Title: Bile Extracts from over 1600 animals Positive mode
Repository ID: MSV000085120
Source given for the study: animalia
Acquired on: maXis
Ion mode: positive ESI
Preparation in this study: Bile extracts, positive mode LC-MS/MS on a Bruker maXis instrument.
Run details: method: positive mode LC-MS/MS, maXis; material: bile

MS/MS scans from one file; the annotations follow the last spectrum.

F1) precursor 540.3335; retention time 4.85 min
strong (>30%): 126.022 [C2H8NO3S+] 145.103 159.118 213.163 [C16H21+] 250.111 [C10H20NO4S+] 253.195 [C19H25+] 379.296 504.311 [C29H46NO4S+ (loss of 2 H2O)] 505.316
medium (5-30%): 148.004 157.103 161.132 [C12H17+] 171.114 173.133 [C13H17+] 177.130 [C9H21OS+] 185.133 [C14H17+] 199.149 [C15H19+] 211.150 215.180 [C16H23+] 222.080 [C8H16NO4S+] 227.176 241.195 [C18H25+] 255.210 [C19H27+] 269.197 380.305 [C27H40O+•] 459.310 478.260 [C26H40NO5S+ (loss of C3H10O)] 506.322
F2) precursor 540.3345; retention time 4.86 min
strong (>30%): 126.023 250.111 [C10H20NO4S+] 379.297 [C27H39O+] 504.313 [C29H46NO4S+ (loss of 2 H2O)] 505.314
medium (5-30%): 109.103 135.117 [C10H15+] 145.101 [C11H13+] 148.006 [C4H6NO3S+] 157.102 159.119 [C9H19S+] 161.134 171.116 [C13H15+] 173.131 [C13H17+] 185.133 [C14H17+] 187.141 189.162 199.150 201.162 211.150 [C13H23S+] 213.164 [C16H21+] 225.166 [C14H25S+] 227.178 [C17H23+] 241.194 [C18H25+] 253.195 [C19H25+] 255.205 281.220 380.289
F3) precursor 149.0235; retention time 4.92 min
strong (>30%): 121.029 [C7H5O2+ (loss of CO)] 149.023 [C8H5O3+ precursor]
medium (5-30%): 111.046 122.033
F4) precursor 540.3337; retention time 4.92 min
strong (>30%): 126.022 [C2H8NO3S+] 145.100 159.115 227.178 [C17H23+] 253.195 [C19H25+] 379.299 [C27H39O+] 504.313 [C29H46NO4S+ (loss of 2 H2O)] 505.318
medium (5-30%): 107.087 109.101 [C8H13+] 119.085 [C9H11+] 133.102 147.117 [C11H15+] 171.117 [C13H15+] 173.135 [C10H21S+] 175.147 [C13H19+] 185.132 [C14H17+] 187.147 [C14H19+] 199.148 [C15H19+] 201.164 [C15H21+] 213.163 [C16H21+] 215.181 241.196 [C18H25+] 250.109 [C10H20NO4S+] 255.209 [C19H27+] 269.193 [C16H29OS+] 281.229 [C18H33S+] 380.300
F5) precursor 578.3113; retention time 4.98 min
strong (>30%): 148.005 [C2H7NNaO3S+] 526.291 542.291
medium (5-30%): 258.038 379.298 417.274 504.317 505.317 524.277 525.278 527.296 543.292 544.301 560.296 575.258 576.265 578.312 [C29H49NNaO7S+ precursor]
weak (<5%): 142.937 150.004 204.032 349.288 542.190 544.220 545.308 561.306 562.288 562.327 576.217
F6) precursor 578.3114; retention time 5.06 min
strong (>30%): 148.004 [C2H7NNaO3S+] 542.290 543.287
medium (5-30%): 258.039 417.278 524.280 525.281 526.296 542.190 544.293 560.289 576.270
weak (<5%): 149.003 204.030 [C5H11NNaO4S+] 349.284 362.134 418.286 457.321 504.299 505.312 526.234 527.283 538.241 543.174 544.251 545.305 560.235 561.288
F7) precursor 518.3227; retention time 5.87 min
strong (>30%): 104.109 313.274 [C19H37O3+] 459.245 [C21H41NaO7P+ (loss of C3H9N)]
medium (5-30%): 126.025 146.981 [C2H5NaO4P+] 184.071 213.161 337.255 421.317 460.253 462.269
weak (<5%): 119.086 [C9H11+] 164.993 [C2H7NaO5P+] 197.129 199.152 201.155 203.182 208.073 209.125 227.144 257.255 314.279 319.247 415.221 422.308 459.139 460.165 463.278
F8) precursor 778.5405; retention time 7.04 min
strong (>30%): 184.074 [C5H15NO4P+]
medium (5-30%): 146.982 595.472 596.479 778.539 [C44H77NO8P+ precursor]
weak (<5%): 185.075 573.486 [C37H65O4+] 574.493 719.472
F9) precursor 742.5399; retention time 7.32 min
strong (>30%): 184.073 [C5H15NO4P+] 601.517 [C39H69O4+]
medium (5-30%): 164.004 185.076 263.234 313.273 [C19H37O3+] 598.483 599.502 [C39H67O4+] 602.517 603.522
weak (<5%): 95.091 109.101 [C8H13+] 121.102 123.119 124.999 [C2H6O4P+] 135.116 161.128 177.163 203.179 [C15H23+] 264.238 265.245 306.271 331.280 337.267 339.287 576.513 600.497 [C38H66NO4+] 740.536
F10) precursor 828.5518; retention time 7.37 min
strong (>30%): 146.982 [C2H5NaO4P+] 184.073 645.482 646.486 769.474 [C43H71NaO8P+ (loss of C3H9N)] 828.560
medium (5-30%): 164.991 623.499 624.516 645.379 647.491 770.406 770.489 [C43H72NaO8P+•] 771.460 771.493
weak (<5%): 119.087 185.078 441.246 502.337 513.211 513.239 [C27H39NaO6P+] 515.250 625.471 625.516 648.497 760.485 769.341 810.563
F11) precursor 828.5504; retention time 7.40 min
strong (>30%): 146.982 [C2H5NaO4P+] 184.073 645.486 646.488 769.479 [C43H71NaO8P+ (loss of C3H9N)] 828.547 [C46H80NNaO8P+ precursor]
medium (5-30%): 185.077 513.233 623.498 624.505 [C35H72NNaO4P+] 645.349 [C34H55NaO8P+] 647.492 770.474 [C42H70NNaO8P+ (loss of C4H10)] 771.484
weak (<5%): 147.104 164.992 [C2H7NaO5P+] 184.027 239.236 441.217 514.227 572.321 645.280 648.501 [C42H66NO4+] 760.467 760.500 769.201 769.349 772.500
F12) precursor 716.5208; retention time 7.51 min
strong (>30%): 184.074 [C5H15NO4P+] 575.504 [C37H67O4+] 576.506
medium (5-30%): 95.084 [C7H11+] 123.116 [C9H15+] 137.131 239.235 263.236 [C18H31O+] 306.284 313.273 [C19H37O3+]
weak (<5%): 109.101 [C8H13+] 161.135 163.149 175.140 184.011 185.074 189.173 193.146 240.237 264.239 282.249 282.284 307.281 337.260 575.348 576.386 577.437 577.516 [C37H69O4+]
F13) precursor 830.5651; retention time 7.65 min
strong (>30%): 146.982 [C2H5NaO4P+] 184.073 645.487 647.503 648.508 771.491 [C43H73NaO8P+ (loss of C3H9N)] 830.563 [C46H82NNaO8P+ precursor]
medium (5-30%): 147.986 339.284 625.517 646.491 [C37H70NNaO4P+] 649.471 [C40H67NaO3P+] 649.505 769.476 770.477 772.496 828.555
weak (<5%): 164.988 185.076 203.181 265.246 467.255 489.239 623.485 624.532 626.510 773.474 773.520
F14) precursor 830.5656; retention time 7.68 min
strong (>30%): 146.982 [C2H5NaO4P+] 184.072 [C9H12O4+•] 645.483 647.501 648.502 771.496 [C43H73NaO8P+ (loss of C3H9N)] 830.569 [C46H82NNaO8P+ precursor]
medium (5-30%): 339.288 623.505 625.521 626.517 646.488 649.504 769.476 770.484 772.501 773.494 828.551
weak (<5%): 164.979 164.992 [C2H7NaO5P+] 185.076 339.239 340.286 489.239 [C25H39NaO6P+] 624.499 624.514 625.431 648.386
F15) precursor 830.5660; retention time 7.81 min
strong (>30%): 146.982 [C2H5NaO4P+] 184.073 647.497 648.504 [C37H72NNaO4P+] 771.494 [C43H73NaO8P+ (loss of C3H9N)] 830.560 [C46H82NNaO8P+ precursor]
medium (5-30%): 339.291 489.246 625.519 626.516 645.487 646.489 649.510 769.483 770.476 772.495 773.500
weak (<5%): 117.068 147.980 [C3H3NO4P+] 164.994 203.178 441.237 624.505 [C35H72NNaO4P+] 645.408 646.422 647.340 649.437 828.561
F16) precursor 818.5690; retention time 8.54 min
strong (>30%): 146.982 [C2H5NaO4P+] 184.073
medium (5-30%): 125.000 185.075 327.294 575.500 597.475 598.486 635.494 636.510 721.463 722.451 722.483 759.483 760.496 780.444 780.559 781.538 818.566 [C45H82NNaO8P+ precursor]
weak (<5%): 107.085 117.070 164.987 186.080 465.230 637.505 648.464 761.456 806.578
F17) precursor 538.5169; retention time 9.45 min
strong (>30%): 264.268 [C18H34N+]
medium (5-30%): 200.953 252.260 256.264 [C16H34NO+] 265.268 282.281 283.262 [C18H35O2+] 284.275 299.068 311.291
weak (<5%): 135.116 167.010 167.058 253.277 257.273 297.307 344.978 536.340
F18) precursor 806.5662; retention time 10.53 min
strong (>30%): 184.072 [C5H15NO4P+]
medium (5-30%): 146.980 226.951 270.974 601.515 [C39H69O4+] 623.499 624.500 747.493 [C43H72O8P+ (loss of C3H9N)] 748.497 806.566 [C46H81NO8P+ precursor]
weak (<5%): 135.004 226.927 602.511 623.426 624.458 649.508 747.427
F19) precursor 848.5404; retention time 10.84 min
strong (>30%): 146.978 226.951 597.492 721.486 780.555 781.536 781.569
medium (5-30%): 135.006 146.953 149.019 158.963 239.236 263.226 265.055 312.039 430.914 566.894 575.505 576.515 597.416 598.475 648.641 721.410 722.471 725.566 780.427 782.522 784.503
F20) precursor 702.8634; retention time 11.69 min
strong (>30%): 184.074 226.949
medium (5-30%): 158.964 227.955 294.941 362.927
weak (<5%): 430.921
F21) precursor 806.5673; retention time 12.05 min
strong (>30%): 184.072 [C9H12O4+•]
medium (5-30%): 146.982 226.953 623.495 624.515 747.495 [C43H72O8P+ (loss of C3H9N)]
weak (<5%): 135.003 158.967 164.997 185.078 226.891 599.497 601.530 603.515 621.458 621.503 624.482 649.510

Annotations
F1 (540.3335): Composition C29H50NO6S+; not identified further. (p = 0.99).
Candidates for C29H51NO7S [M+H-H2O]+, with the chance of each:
- 0.26 CC(CCCC(C)C1CCC2C3C(O)CC4CC(O)CCC4(C)C3CC(O)C12C)C(=O)NCCS(=O)(=O)O
- 0.74 other
F2 (540.3345): Composition C29H50NO6S+; not identified further. Class: Steroids and steroid derivatives. (p = 0.99)
F3 (149.0235): Composition C8H5O3+; not identified further. (p = 1.00)
F4 (540.3337): Composition C29H50NO6S+; not identified further. Class: Steroids and steroid derivatives.
F5 (578.3113): Composition C29H49NNaO7S+; not identified further.
F6 (578.3114): Ion C29H49NNaO7S+, likely [M+Na]+ of C29H49NO7S; structure open. Class: Steroids and steroid derivatives. (p = 0.96)
F7 (518.3227): Lipid LPC 16:0 (C24H50NO7P, [M+Na]+); chains and positions are not fixed.
F8 (778.5405): Lipid PC 36:6 (C44H76NO8P, [M+H]+); chains and positions are not fixed.
F9 (742.5399): Composition C41H77NO8P+; not identified further. Class: Glycerophospholipids. (p = 0.99)
F10 (828.5518): Composition C46H80NNaO8P+; not identified further. Class: Glycerophospholipids.
F11 (828.5504): Composition C46H80NNaO8P+; not identified further. Class: Glycerophospholipids.
F12 (716.5208): Composition C39H75NO8P+; not identified further. Class: Glycerophospholipids.
F13 (830.5651): Composition C46H82NNaO8P+; not identified further. Class: Glycerophospholipids.
F14 (830.5656): Lipid PC 38:5 (C46H82NO8P, [M+Na]+); chains and positions are not fixed.
F15 (830.5660): Lipid PC 38:5 (C46H82NO8P, [M+Na]+); chains and positions are not fixed. (p = 0.92)
F16 (818.5690): Composition C45H82NNaO8P+; not identified further.
F17 (538.5169): Head-group and chain ions give ceramide: Cer 18:1;O2/16:0, C34H67NO3, [M+H]+.
F18 (806.5662): Ion C46H81NO8P+, likely [M+H]+ of C46H80NO8P; structure open. Class: Glycerophospholipids.
F19 (848.5404): Not annotated.
F20 (702.8634): No confident match or formula.
F21 (806.5673): Composition C46H81NO8P+; not identified further. Class: Glycerophospholipids.
